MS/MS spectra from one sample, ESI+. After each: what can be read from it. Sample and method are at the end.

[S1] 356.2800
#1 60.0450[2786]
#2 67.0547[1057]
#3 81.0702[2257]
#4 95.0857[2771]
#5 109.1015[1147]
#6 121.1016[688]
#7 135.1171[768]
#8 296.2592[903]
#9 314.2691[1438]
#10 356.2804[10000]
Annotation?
Ion C20H38NO4+, likely [M+H]+ of C20H37NO4; structure open. Confidence 0.77. It comes off at 5.3 min.
Annotated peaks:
- 60.0450 C2H6NO+
- 67.0547 C5H7+
- 81.0702 C6H9+
- 95.0857 C7H11+
- 109.1015 C8H13+
- 121.1016 C9H13+
- 135.1171 C10H15+
- 296.2592 C18H34NO2+ (C2H4O2 lost)
- 314.2691 C18H36NO3+ (C2H2O lost)
- 356.2804 C20H38NO4+ (precursor)

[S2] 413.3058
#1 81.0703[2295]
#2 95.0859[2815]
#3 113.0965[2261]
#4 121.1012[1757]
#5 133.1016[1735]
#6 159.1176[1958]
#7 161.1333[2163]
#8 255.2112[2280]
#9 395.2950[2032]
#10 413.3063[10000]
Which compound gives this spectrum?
Level 3: related to the [M+H-2H2O]+ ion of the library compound, CC(C=CC(=O)O)C1CCC2C3CCC4CC(O)CCC4(C)C3CC(O)C12C, with +C3H6O (+58.0419 Da). That gives C27H41O3+. The formula is firmer than the structure. It comes off at 5.3 min.
Annotated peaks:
- 95.0859 C7H11+
- 121.1012 C9H13+
- 133.1016 C10H13+
- 159.1176 C12H15+
- 161.1333 C12H17+
- 255.2112 C19H27+
- 395.2950 C27H39O2+ (H2O lost)
- 413.3063 C27H41O3+ (precursor)

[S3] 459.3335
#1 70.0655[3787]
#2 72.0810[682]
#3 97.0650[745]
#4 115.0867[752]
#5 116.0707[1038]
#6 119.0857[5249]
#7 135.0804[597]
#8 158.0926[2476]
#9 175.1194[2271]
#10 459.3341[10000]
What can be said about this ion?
Ion formula C26H43N4O3+; adduct and structure open. Confidence 0.94. It comes off at 5.6 min.
Annotated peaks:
- 70.0655 C4H8N+
- 72.0810 C4H10N+
- 97.0650 C6H9O+
- 115.0867 C5H11N2O+
- 116.0707 C5H10NO2+
- 119.0857 C9H11+
- 135.0804 C9H11O+
- 158.0926 C6H12N3O2+
- 175.1194 C6H15N4O2+
- 459.3341 C26H43N4O3+ (precursor)

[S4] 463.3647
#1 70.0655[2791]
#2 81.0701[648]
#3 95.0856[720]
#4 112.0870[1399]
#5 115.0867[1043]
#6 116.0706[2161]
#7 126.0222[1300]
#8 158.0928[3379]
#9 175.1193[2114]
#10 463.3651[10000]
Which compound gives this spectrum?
Ion C26H47N4O3+, likely [M+H]+ of C26H46N4O3; structure open. Likely class: Carboxylic acids and derivatives. Confidence 0.97. It comes off at 6.0 min.
Annotated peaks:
- 70.0655 C4H8N+
- 81.0701 C6H9+
- 95.0856 C7H11+
- 112.0870 C5H10N3+
- 115.0867 C5H11N2O+
- 116.0706 C5H10NO2+
- 158.0928 C6H12N3O2+
- 175.1193 C6H15N4O2+
- 463.3651 C26H47N4O3+ (precursor)

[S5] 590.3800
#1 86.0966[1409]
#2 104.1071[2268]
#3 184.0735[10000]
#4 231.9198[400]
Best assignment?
Ion C30H57NO8P+, likely [M+H]+ of C30H56NO8P; structure open. Likely class: Glycerophospholipids. Confidence 0.95. It comes off at 6.5 min.
Structure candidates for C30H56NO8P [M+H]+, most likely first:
- CCCCCc1oc(CCCCCCCCCCC(=O)OCC(O)COP(=O)([O-])OCC[N+](C)(C)C)c(C)c1C (in silico), p=0.13
- CCCCCc1oc(CCCCCCCCCCC(=O)OC(CO)COP(=O)([O-])OCC[N+](C)(C)C)c(C)c1C (in silico), p=0.07
- something else, p=0.80
Annotated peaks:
- 86.0966 C5H12N+
- 104.1071 C5H14NO+
- 184.0735 C5H15NO4P+

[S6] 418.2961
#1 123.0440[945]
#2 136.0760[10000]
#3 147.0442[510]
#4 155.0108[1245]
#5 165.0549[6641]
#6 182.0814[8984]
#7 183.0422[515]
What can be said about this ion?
Ion C25H40NO4+, likely [M+H]+ of C25H39NO4; structure open. Likely class: Carboxylic acids and derivatives. Confidence 0.96. It comes off at 6.9 min.
Annotated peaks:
- 123.0440 C7H7O2+
- 136.0760 C8H10NO+
- 147.0442 C9H7O2+
- 165.0549 C9H9O3+
- 182.0814 C9H12NO3+

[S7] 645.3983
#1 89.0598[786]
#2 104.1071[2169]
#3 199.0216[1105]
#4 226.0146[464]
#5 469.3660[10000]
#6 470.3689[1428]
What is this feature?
Ion C35H58NaO9+, likely [M+Na]+ of C35H58O9; structure open. Confidence 0.93. It comes off at 7.1 min.
Annotated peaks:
- 199.0216 C6H8NaO6+
- 469.3660 C29H50NaO3+

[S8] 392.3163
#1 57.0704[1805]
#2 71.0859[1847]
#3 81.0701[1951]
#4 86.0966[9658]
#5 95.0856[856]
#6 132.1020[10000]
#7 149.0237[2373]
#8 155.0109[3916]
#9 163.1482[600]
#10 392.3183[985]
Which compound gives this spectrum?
Ion C24H42NO3+, likely [M+H]+ of C24H41NO3; structure open. Likely class: Carboxylic acids and derivatives. Confidence 0.92. It comes off at 7.5 min.
Annotated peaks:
- 57.0704 C4H9+
- 71.0859 C5H11+
- 81.0701 C6H9+
- 86.0966 C5H12N+
- 95.0856 C7H11+
- 132.1020 C6H14NO2+
- 149.0237 C8H5O3+
- 163.1482 C12H19+
- 392.3183 C24H42NO3+ (precursor)

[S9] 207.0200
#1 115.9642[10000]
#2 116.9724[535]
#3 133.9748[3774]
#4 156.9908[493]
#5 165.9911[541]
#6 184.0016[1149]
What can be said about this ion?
Unknown. It comes off at 7.6 min.

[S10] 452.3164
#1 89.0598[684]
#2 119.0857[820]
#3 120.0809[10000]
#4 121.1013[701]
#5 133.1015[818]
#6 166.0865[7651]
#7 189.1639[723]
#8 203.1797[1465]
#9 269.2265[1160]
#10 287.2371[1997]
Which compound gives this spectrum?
Ion C29H42NO3+, likely [M+H]+ of C29H41NO3; structure open. Likely class: Carboxylic acids and derivatives. Confidence 0.98. It comes off at 7.8 min.
Annotated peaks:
- 119.0857 C9H11+
- 120.0809 C8H10N+
- 121.1013 C9H13+
- 133.1015 C10H13+
- 166.0865 C9H12NO2+
- 189.1639 C14H21+
- 203.1797 C15H23+
- 269.2265 C20H29+
- 287.2371 C20H31O+

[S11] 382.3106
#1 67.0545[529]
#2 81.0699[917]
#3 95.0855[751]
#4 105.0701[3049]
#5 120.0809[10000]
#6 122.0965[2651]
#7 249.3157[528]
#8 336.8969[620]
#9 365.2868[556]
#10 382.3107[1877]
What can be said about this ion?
Ion formula C26H40NO+; adduct and structure open. Confidence 1.00. It comes off at 7.8 min.
Annotated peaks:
- 67.0545 C5H7+
- 81.0699 C6H9+
- 95.0855 C7H11+
- 105.0701 C8H9+
- 120.0809 C8H10N+
- 122.0965 C8H12N+
- 382.3107 C26H40NO+ (precursor)

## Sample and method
Sample origin: Mus musculus
Acquired on: Q Exactive
Extract: methanol-water (1:1)
Method: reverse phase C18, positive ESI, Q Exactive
Data set: ABX 3D Mouse Plates 1-16
